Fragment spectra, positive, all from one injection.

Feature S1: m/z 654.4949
[79.0545] 13 (C6H7+), [81.0700] 26 (C6H9+)
[83.0857] 13 (C6H11+), [93.0701] 15 (C7H9+)
[95.0856] 19 (C7H11+), [97.0649] 15 (C6H9O+)
[107.0492] 12 (C7H7O+), [109.0650] 16 (C7H9O+)
[121.1016] 16 (C9H13+), [125.0598] 12 (C7H9O2+)
[159.0803] 23 (C11H11O+), [233.1539] 35 (C15H21O2+)
[271.1702] 18 (C18H23O2+), [289.1797] 49 (C18H25O3+)
[307.1907] 13 (C18H27O4+), [311.2944] 12 (C20H39O2+)
[313.2735] 100 (C19H37O3+), [619.4534] 16
Result: Ion C37H68NO8+, likely [M+NH4]+ of C37H64O8; structure open. Elutes at 357 s.

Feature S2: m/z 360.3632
[88.0757] 1, [91.0543] 39 (C7H7+)
[91.9125] 1, [101.0597] 12
[105.0706] 1, [132.8956] 1
[193.2327] 1, [268.2999] 25 (C18H38N+ loss of C7H8)
[324.1461] 1, [360.3630] 100 (C25H46N+ (precursor))
Result: Ion formula C25H46N+; adduct and structure open. Likely class: Benzene and substituted derivatives. Elutes at 307 s.

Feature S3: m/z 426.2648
[159.1171] 2, [187.1119] 100 (C13H15O+)
[199.1484] 4 (C15H19+), [202.1354] 12 (C14H18O+•)
[227.1437] 9 (C16H19O+ loss of C10H17NO3), [245.1537] 44 (C16H21O2+ loss of C10H15NO2)
Result: Ion formula C26H36NO4+; adduct and structure open. Elutes at 303 s.

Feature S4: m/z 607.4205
[89.0387] 2, [117.0335] 5 (C8H5O+)
[145.0284] 31 (C9H5O2+), [149.0597] 1
[177.0547] 100 (C10H9O3+), [460.2259] 1
[461.2333] 1, [547.2700] 7
[589.4106] 3
Result: Ion C35H59O8+, likely [M+H]+ of C35H58O8; structure open. Likely class: Cinnamic acids and derivatives. Elutes at 352 s.
Chance of each structure for C35H58O8 [M+H]+: COc1cc(C=CC(=O)OCCCCCCCCCCCCCCCCCCCCCC(=O)OCC(O)CO)ccc1O (in silico), p=19%; not listed, p=81%

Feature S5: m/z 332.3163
[85.1013] 12 (C6H13+), [86.0599] 4 (C4H8NO+)
[88.0759] 7 (C4H10NO+), [91.0543] 9 (C7H7+)
[91.9102] 1, [104.0703] 1
[118.0860] 4 (C5H12NO2+), [122.0813] 42 (C4H12NO3+)
[149.0590] 4, [196.1328] 1
[240.2678] 4 (C16H34N+ loss of C3H8O3), [284.2944] 7 (C18H38NO+ loss of CH4O2)
[332.3152] 100 (C19H42NO3+ (precursor))
Result: Ion formula probably C19H42NO3+. Elutes at 304 s.

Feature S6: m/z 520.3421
[86.0966] 19 (C5H12N+), [104.1070] 77 (C5H14NO+)
[113.0597] 2, [124.9998] 7 (C2H6O4P+)
[184.0734] 100 (C5H15NO4P+), [258.1089] 1
[502.3304] 7 (C26H49NO6P+ loss of H2O), [520.3395] 16 (C26H51NO7P+ (precursor))
Result: LPC 18:2, C26H50NO7P, [M+H]+; lysophosphatidylcholine by its class-specific fragments. Elutes at 302 s.

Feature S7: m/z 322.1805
[91.0543] 7 (C7H7+), [129.0698] 2 (C10H9+ loss of C11H15NO2)
[131.0856] 36 (C10H11+ loss of C11H13NO2), [144.0447] 2 (C9H6NO+ loss of C12H18O)
[146.0603] 1, [159.0807] 23 (C11H11O+ loss of C10H13NO)
[176.1071] 1 (C11H14NO+ loss of C10H10O), [186.0915] 3 (C12H12NO+ loss of C9H12O)
[187.0994] 2, [188.1067] 1
[190.0864] 13 (C11H12NO2+ loss of C10H12), [200.1070] 1
[213.1151] 2, [216.1022] 2 (C13H14NO2+ loss of C8H10)
[231.1257] 9 (C14H17NO2+•), [278.1539] 3 (C19H20NO+ loss of C2H4O)
[304.1696] 8 (C21H22NO+ loss of H2O), [322.1804] 100 (C21H24NO2+ (precursor))
Result: Ion C21H24NO2+, likely [M+H]+ of C21H23NO2; structure open. Elutes at 304 s.

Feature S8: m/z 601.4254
[93.0699] 21 (C7H9+), [95.0856] 12 (C7H11+)
[107.0860] 9 (C8H11+), [109.1012] 7 (C8H13+)
[119.0853] 25 (C9H11+), [121.1010] 7 (C9H13+)
[133.1012] 7 (C10H13+), [145.1011] 11 (C11H13+)
[147.0804] 19 (C10H11O+), [157.1015] 8 (C12H13+)
[159.1163] 11 (C12H15+), [165.0908] 44 (C10H13O2+)
[171.1176] 7 (C13H15+), [181.1226] 7 (C11H17O2+)
[203.1432] 22 (C14H19O+), [209.1322] 6 (C16H17+)
[221.1538] 100 (C14H21O2+), [521.3616] 10 (C34H49O4+ loss of C6H8)
Result: Ion formula C40H57O4+; adduct and structure open. Likely class: Prenol lipids. Elutes at 345 s.

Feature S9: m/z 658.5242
[81.0702] 23 (C6H9+), [83.0860] 10 (C6H11+)
[91.9101] 11, [95.0856] 11 (C7H11+)
[109.1012] 9 (C8H13+), [145.1017] 8 (C11H13+)
[222.7761] 8, [229.1434] 29 (C12H21O4+)
[257.1900] 11 (C18H25O+), [269.1740] 11 (C15H25O4+)
[275.2007] 35 (C18H27O2+), [313.2732] 100 (C19H37O3+)
[349.2368] 12 (C21H33O4+), [374.7842] 7
[467.3735] 14 (C28H51O5+ loss of C9H21NO3), [507.4060] 27
[547.4349] 23 (C34H59O5+ loss of C3H13NO3), [587.4662] 10 (C37H63O5+ loss of H9NO3)
Result: Ion C37H72NO8+, likely [M+NH4]+ of C37H68O8; structure open. Elutes at 350 s.

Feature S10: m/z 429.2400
[79.0544] 4, [81.0703] 7 (C6H9+)
[91.9120] 3, [93.0699] 6 (C7H9+)
[95.0855] 7 (C7H11+), [107.0855] 5 (C8H11+)
[112.9999] 52 (CH6O4P+), [119.0857] 15 (C9H11+)
[121.1012] 7 (C9H13+), [133.1011] 16 (C10H13+)
[135.1169] 6 (C10H15+), [149.1327] 4 (C11H17+)
[159.1167] 2, [163.1484] 4 (C12H19+)
[169.0262] 100 (C4H10O5P+), [173.1322] 2
[243.2109] 5 (C18H27+ loss of C4H11O6P), [261.2211] 13 (C18H29O+ loss of C4H9O5P)
Result: Ion formula C22H38O6P+; adduct and structure open. This ion alone may not settle the call. Elutes at 301 s.

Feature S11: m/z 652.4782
[117.0333] 2, [145.0283] 11 (C9H5O2+)
[175.0770] 2, [177.0546] 100 (C10H9O3+)
[195.1415] 2, [287.1644] 2
[589.4092] 12 (C35H57O7+ loss of C2H9NO)
Result: Ion C37H66NO8+, likely [M+NH4]+ of C37H62O8; structure open. Elutes at 350 s.
Chance of each structure for C37H62O8 [M+NH4]+: COc1cc(C=CC(=O)OCCCCCCCCCCCCCCCCCCCCCCCC(=O)OCC(O)CO)ccc1O, p=48%; not listed, p=52%

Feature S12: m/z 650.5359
[119.0852] 5 (C9H11+), [131.0861] 9 (C10H11+)
[147.1160] 7 (C11H15+), [219.1741] 100 (C15H23O+)
[227.7430] 6, [275.2009] 13 (C18H27O2+)
[313.2731] 42 (C19H37O3+), [349.2371] 7 (C21H33O4+)
[407.4445] 6, [587.4674] 61 (C37H63O5+ loss of C2H9NO)
Result: Ion formula C39H72NO6+; adduct and structure open. Elutes at 387 s.

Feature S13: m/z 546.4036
[85.1015] 12 (C6H13+), [89.0598] 100
[91.9111] 28, [104.1071] 45
[121.0648] 28 (C8H9O+), [133.0860] 72
[146.9816] 10, [147.0804] 12 (C10H11O+)
[149.0970] 7 (C10H13O+), [165.0917] 22 (C10H13O2+)
[177.1127] 11, [209.1169] 12 (C12H17O3+)
[247.2068] 11 (C17H27O+), [291.2319] 41 (C19H31O2+)
[342.2088] 6, [403.2343] 11 (C20H35O8+ loss of C9H21N)
[487.2817] 29, [529.3754] 7 (C29H53O8+ loss of NH3)
Result: Ion formula probably C29H56NO8+. Elutes at 324 s.

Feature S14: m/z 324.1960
[91.0543] 52 (C7H7+), [133.1012] 13 (C10H13+ loss of C11H13NO2)
[163.0991] 1, [164.1070] 2
[176.1066] 1, [190.0864] 1
[192.1018] 1, [218.1179] 11 (C13H16NO2+ loss of C8H10)
[232.1337] 2 (C14H18NO2+ loss of C7H8), [233.1413] 23 (C14H19NO2+•)
[280.1702] 2, [324.1960] 100 (C21H26NO2+ (precursor))
Result: Ion C21H26NO2+, likely [M+H]+ of C21H25NO2; structure open. Likely class: Oxazinanes. Elutes at 309 s.
Chance of each structure for C21H25NO2 [M+H]+: CC(C)(Cc1ccccc1)C(=O)c1ccc(N2CCOCC2)cc1 (in silico), p=14%; not listed, p=86%

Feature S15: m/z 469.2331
[79.0547] 4 (C6H7+), [81.0700] 8 (C6H9+)
[93.0697] 7 (C7H9+), [95.0857] 7 (C7H11+)
[104.9826] 4, [107.0854] 8 (C8H11+)
[109.1013] 8 (C8H13+), [112.9423] 4
[119.0854] 4 (C9H11+), [134.9820] 100 (CH5NaO4P+)
[259.1393] 5, [265.1972] 5
[335.2575] 32 (C21H35O3+ loss of CH4NaO4P), [357.2395] 10
[469.2332] 85 (C22H39NaO7P+ (precursor))
Result: Ion C22H39NaO7P+, likely [M+Na]+ of C22H39O7P; structure open. Elutes at 301 s.

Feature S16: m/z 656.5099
[79.0544] 21 (C6H7+), [81.0701] 39 (C6H9+)
[83.0857] 18 (C6H11+), [85.1013] 15 (C6H13+)
[91.0544] 16 (C7H7+), [93.0698] 19 (C7H9+)
[95.0855] 41 (C7H11+), [97.0651] 31 (C6H9O+)
[109.0649] 26 (C7H9O+), [109.1012] 22 (C8H13+)
[115.0753] 18 (C6H11O2+), [119.0857] 21 (C9H11+)
[121.1013] 16 (C9H13+), [131.0856] 18 (C10H11+)
[133.1012] 18 (C10H13+), [267.1591] 19 (C15H23O4+)
[273.1848] 28 (C18H25O2+), [313.2734] 100 (C19H37O3+)
Result: Ion C37H70NO8+, likely [M+NH4]+ of C37H66O8; structure open. Likely class: Fatty Acyls. Elutes at 357 s.
Chance of each structure for C37H66O8 [M+NH4]+: CCCCCCCCCCCCCCCC(=O)OCC(O)COC(=O)CC=CCC1C(O)CC(O)C1C=CC(O)CCCCC, p=10%; CCCCCC(O)C=CC1C(O)CC(O)C1CC=CCC(=O)OCC(O)COC(=O)CCCCCCCCCCCCC(C)C, p=7%; Bullatalicin, CCCCCCCCCCC(O)C1CCC(C(O)CCC(O)C2CCC(CCCCCCCC(O)CC3=CC(C)OC3=O)O2)O1, p=5%; not listed, p=78%

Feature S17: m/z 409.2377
[157.1015] 4, [159.1172] 4 (C12H15+)
[187.1119] 55 (C13H15O+), [199.1483] 16 (C15H19+)
[205.1225] 1, [227.1428] 5 (C16H19O+ loss of C10H14O3)
[245.1541] 5 (C16H21O2+ loss of C10H12O2), [302.2022] 9
[317.2264] 100 (C24H29+ loss of C2H4O4), [345.2222] 3
[363.2320] 20 (C25H31O2+ loss of CH2O2)
Result: Ion formula C26H33O4+; adduct and structure open. Likely class: Indanes. Elutes at 309 s.

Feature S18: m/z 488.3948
[81.0700] 6 (C6H9+), [83.0855] 4 (C6H11+)
[85.1013] 4 (C6H13+), [91.9087] 2
[95.0855] 93 (C7H11+), [97.1014] 4
[141.0911] 13 (C8H13O2+), [151.8167] 3
[159.0901] 3, [159.1010] 23 (C8H15O3+)
[215.1279] 81 (C11H19O4+), [239.2367] 3
[313.2733] 100 (C19H37O3+ loss of C8H17NO3), [423.8244] 3
[453.3593] 48 (C27H49O5+ loss of H2O + NH3)
Result: Ion formula C27H54NO6+; adduct and structure open. Likely class: Glycerolipids. Elutes at 351 s.

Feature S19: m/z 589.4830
[81.0701] 35 (C6H9+), [85.1011] 24 (C6H13+)
[93.0697] 30 (C7H9+), [95.0855] 45 (C7H11+)
[105.0699] 35 (C8H9+), [109.1010] 24 (C8H13+)
[119.0855] 35 (C9H11+), [121.1009] 15 (C9H13+)
[133.1010] 47 (C10H13+), [147.1169] 46 (C11H15+)
[159.1172] 12 (C12H15+), [161.1327] 28 (C12H17+)
[173.1321] 14 (C13H17+), [185.1321] 12 (C14H17+)
[241.1955] 28 (C18H25+), [259.2051] 94 (C18H27O+)
[313.2734] 100 (C19H37O3+), [333.2420] 35 (C21H33O3+)
Result: Ion formula C37H65O5+; adduct and structure open. Likely class: Glycerolipids. Elutes at 383 s.

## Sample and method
Sample origin: Cucumis melo
Mass spectrometer: Q Exactive
Run details: material: root, middle section; time: 5 days
Title: bacterized roots
Keywords: Bacterized melon roots
